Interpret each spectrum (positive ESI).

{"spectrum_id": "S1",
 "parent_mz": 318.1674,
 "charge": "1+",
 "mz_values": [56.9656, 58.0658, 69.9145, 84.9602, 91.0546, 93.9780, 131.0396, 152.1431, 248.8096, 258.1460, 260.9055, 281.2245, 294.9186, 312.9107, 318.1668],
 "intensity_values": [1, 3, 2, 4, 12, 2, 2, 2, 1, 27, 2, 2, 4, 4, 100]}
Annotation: Ion formula C16H25NNaO4+; adduct and structure open. tR 290 s.
Peaks: 318.1668 C16H25NNaO4+ precursor | 258.1460 C14H21NNaO2+ | 152.1431 C10H18N+ | 91.0546 C7H7+ | 58.0658 C3H8N+

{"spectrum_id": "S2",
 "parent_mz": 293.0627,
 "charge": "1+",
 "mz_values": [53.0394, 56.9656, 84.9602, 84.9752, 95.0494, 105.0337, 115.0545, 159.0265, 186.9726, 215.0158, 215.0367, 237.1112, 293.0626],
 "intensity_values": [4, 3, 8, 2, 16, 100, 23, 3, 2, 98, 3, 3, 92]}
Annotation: Ion C18H13O2S+, likely [M+H]+ of C18H12O2S; structure open. tR 384 s.
Possible structures for C18H12O2S [M+H]+ (probability): (5-benzoylthiophen-2-yl)-phenylmethanone, O=C(c1ccccc1)c1ccc(C(=O)c2ccccc2)s1: 27% | (4-benzoylthiophen-2-yl)-phenylmethanone, O=C(c1ccccc1)c1csc(C(=O)c2ccccc2)c1: 4% | other: 69%
Peaks: 293.0626 C18H13O2S+ precursor | 215.0158 C12H7O2S+ | 115.0545 C9H7+ | 105.0337 C7H5O+ | 95.0494 C6H7O+ | 53.0394 C4H5+

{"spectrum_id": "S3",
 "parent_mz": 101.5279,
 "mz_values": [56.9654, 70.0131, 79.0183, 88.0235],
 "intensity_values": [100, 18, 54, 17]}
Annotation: No annotation. tR 285 s.

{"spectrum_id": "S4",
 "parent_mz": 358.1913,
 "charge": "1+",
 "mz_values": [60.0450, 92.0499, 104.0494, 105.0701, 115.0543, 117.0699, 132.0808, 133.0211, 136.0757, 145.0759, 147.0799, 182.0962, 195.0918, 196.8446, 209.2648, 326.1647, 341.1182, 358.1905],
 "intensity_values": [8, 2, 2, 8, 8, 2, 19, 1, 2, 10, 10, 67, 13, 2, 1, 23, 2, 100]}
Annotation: Ion C23H24N3O+, likely [M+H]+ of C23H23N3O; structure open. tR 274 s.
Peaks: 358.1905 C23H24N3O+ precursor | 326.1647 C22H20N3+ | 195.0918 C13H11N2+ | 182.0962 C13H12N+ | 147.0799 C10H11O+ | 145.0759 C9H9N2+ | 132.0808 C9H10N+ | 115.0543 C9H7+ | 105.0701 C8H9+ | 60.0450 C2H6NO+

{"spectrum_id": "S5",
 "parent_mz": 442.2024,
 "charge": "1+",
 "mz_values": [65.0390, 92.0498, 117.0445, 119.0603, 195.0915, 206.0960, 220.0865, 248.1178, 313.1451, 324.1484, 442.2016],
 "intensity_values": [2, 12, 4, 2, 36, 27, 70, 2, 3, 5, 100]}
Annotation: Ion C29H24N5+, likely [M+H]+ of C29H23N5; structure open. tR 341 s.
Peaks: 442.2016 C29H24N5+ precursor | 313.1451 C20H17N4+ | 220.0865 C14H10N3+ | 206.0960 C15H12N+ | 195.0915 C13H11N2+ | 117.0445 C7H5N2+ | 92.0498 C6H6N+

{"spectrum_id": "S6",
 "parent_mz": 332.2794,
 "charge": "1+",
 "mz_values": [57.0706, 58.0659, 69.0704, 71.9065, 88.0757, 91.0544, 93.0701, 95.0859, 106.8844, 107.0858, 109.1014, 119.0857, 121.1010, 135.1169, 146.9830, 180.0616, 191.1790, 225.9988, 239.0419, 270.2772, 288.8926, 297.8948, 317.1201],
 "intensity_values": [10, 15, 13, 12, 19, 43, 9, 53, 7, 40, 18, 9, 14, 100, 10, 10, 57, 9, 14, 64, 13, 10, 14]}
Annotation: Ion C18H38NO4+, likely [M+NH4]+ of C18H34O4; structure open. tR 341 s.
Peaks: 135.1169 C10H15+ | 121.1010 C9H13+ | 119.0857 C9H11+ | 109.1014 C8H13+ | 107.0858 C8H11+ | 95.0859 C7H11+ | 93.0701 C7H9+ | 91.0544 C7H7+ | 69.0704 C5H9+ | 57.0706 C4H9+

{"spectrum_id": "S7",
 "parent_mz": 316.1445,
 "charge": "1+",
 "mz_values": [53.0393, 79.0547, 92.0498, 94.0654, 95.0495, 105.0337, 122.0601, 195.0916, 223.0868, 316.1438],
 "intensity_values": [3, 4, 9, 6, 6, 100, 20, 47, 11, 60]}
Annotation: Ion C20H18N3O+, likely [M+H]+ of C20H17N3O; structure open. Class: Benzene and substituted derivatives. tR 295 s.
Possible structures for C20H17N3O [M+H]+ (probability): N-(N,N'-diphenylcarbamimidoyl)benzamide, O=C(NC(=Nc1ccccc1)Nc1ccccc1)c1ccccc1: 48% | other: 52%
Peaks: 316.1438 C20H18N3O+ precursor | 223.0868 C14H11N2O+ | 195.0916 C13H11N2+ | 122.0601 C7H8NO+ | 105.0337 C7H5O+ | 95.0495 C6H7O+ | 94.0654 C6H8N+ | 92.0498 C6H6N+

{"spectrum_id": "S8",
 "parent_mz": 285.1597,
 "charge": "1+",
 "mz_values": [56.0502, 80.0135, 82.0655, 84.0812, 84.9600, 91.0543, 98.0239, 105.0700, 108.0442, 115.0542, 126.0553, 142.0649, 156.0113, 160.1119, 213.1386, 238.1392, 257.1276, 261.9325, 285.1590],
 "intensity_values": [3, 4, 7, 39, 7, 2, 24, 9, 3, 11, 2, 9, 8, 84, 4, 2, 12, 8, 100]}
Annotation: Best ion formula, uncertain: C17H21N2O2+. tR 217 s.
Peaks: 285.1590 C17H21N2O2+ precursor | 213.1386 C14H17N2+ | 160.1119 C11H14N+ | 142.0649 C10H8N+ | 115.0542 C9H7+ | 105.0700 C8H9+ | 98.0239 C4H4NO2+ | 84.0812 C5H10N+ | 82.0655 C5H8N+ | 80.0135 C4H2NO+

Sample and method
Mass spectrometer: Q Exactive Plus
Study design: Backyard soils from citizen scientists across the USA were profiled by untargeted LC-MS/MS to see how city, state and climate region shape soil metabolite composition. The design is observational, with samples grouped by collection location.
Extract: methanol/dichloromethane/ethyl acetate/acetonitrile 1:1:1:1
Setting: city: Oklahoma City
Method: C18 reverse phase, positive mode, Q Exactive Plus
State: OK
Material: backyard soil
Study: Universtiy of Oklahoma USA soils 2019
Repository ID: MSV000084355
